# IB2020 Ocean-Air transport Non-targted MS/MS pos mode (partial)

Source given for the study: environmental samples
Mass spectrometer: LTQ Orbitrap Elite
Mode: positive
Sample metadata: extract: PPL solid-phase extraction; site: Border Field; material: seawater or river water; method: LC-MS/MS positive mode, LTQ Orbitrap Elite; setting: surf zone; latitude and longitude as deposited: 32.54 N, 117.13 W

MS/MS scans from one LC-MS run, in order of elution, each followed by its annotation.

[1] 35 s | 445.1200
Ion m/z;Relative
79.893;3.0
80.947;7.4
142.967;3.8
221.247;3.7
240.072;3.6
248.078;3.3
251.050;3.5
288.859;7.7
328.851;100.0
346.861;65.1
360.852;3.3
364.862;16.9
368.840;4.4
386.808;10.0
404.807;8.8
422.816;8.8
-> No confident match or formula.

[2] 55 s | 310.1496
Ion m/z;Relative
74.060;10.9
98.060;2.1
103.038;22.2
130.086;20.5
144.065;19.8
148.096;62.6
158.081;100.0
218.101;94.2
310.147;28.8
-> C12H24NO8+; most likely C12H23NO8 as [M+H]+. No structure assigned.
Structure candidates for C12H23NO8 [M+H]+, most likely first: COC1OC(CC2(CO)NCC(O)C2O)C(O)C(O)C1O: 0.07 | COC1OC(CN2CC(O)C(O)C2CO)C(O)C(O)C1O: 0.05 | other: 0.88
Peaks: 310.147: C12H24NO8+ (precursor) | 218.101: C9H16NO5+ loss of C3H8O3 | 158.081: C7H12NO3+ | 148.096: C6H14NO3+ | 144.065: C6H10NO3+ | 130.086: C6H12NO2+ | 103.038: C4H7O3+ | 74.060: C3H8NO+

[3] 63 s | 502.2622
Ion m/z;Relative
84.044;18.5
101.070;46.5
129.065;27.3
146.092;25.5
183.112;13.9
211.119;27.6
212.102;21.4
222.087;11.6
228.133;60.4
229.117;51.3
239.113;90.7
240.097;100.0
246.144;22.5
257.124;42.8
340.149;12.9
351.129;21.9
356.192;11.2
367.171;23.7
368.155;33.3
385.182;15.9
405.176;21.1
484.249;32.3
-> C20H36N7O8+; most likely C20H35N7O8 as [M+H]+. No structure assigned.
Structure candidates for C20H35N7O8 [M+H]+, most likely first: CC(C)C(NC(=O)C(CCC(N)=O)NC(=O)C(CCC(N)=O)NC(=O)C(N)CCC(N)=O)C(=O)O (in silico): 0.17 | other: 0.83
Peaks: 484.249: C20H34N7O7+ loss of H2O | 405.176: C19H25N4O6+ loss of CH11N3O2 | 368.155: C15H22N5O6+ | 367.171: C15H23N6O5+ | 356.192: C15H26N5O5+ | 340.149: C15H22N3O6+ | 257.124: C10H17N4O4+ | 239.113: C10H15N4O3+ | 229.117: C10H17N2O4+ | 228.133: C10H18N3O3+ | 222.087: C10H12N3O3+ | 212.102: C9H14N3O3+ | 211.119: C9H15N4O2+ | 183.112: C9H15N2O2+ | 146.092: C5H12N3O2+ | 129.065: C5H9N2O2+ | 101.070: C4H9N2O+ | 84.044: C4H6NO+

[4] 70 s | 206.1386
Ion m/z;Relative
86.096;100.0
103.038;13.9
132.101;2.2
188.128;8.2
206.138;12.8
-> The ion is C9H20NO4+.
Peaks: 206.138: C9H20NO4+ (precursor) | 188.128: C9H18NO3+ loss of H2O | 103.038: C4H7O3+ | 86.096: C5H12N+

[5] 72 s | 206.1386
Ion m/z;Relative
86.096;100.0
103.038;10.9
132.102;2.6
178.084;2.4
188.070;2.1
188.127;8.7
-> The ion is C9H20NO4+.
Peaks: 188.127: C9H18NO3+ loss of H2O | 103.038: C4H7O3+ | 86.096: C5H12N+
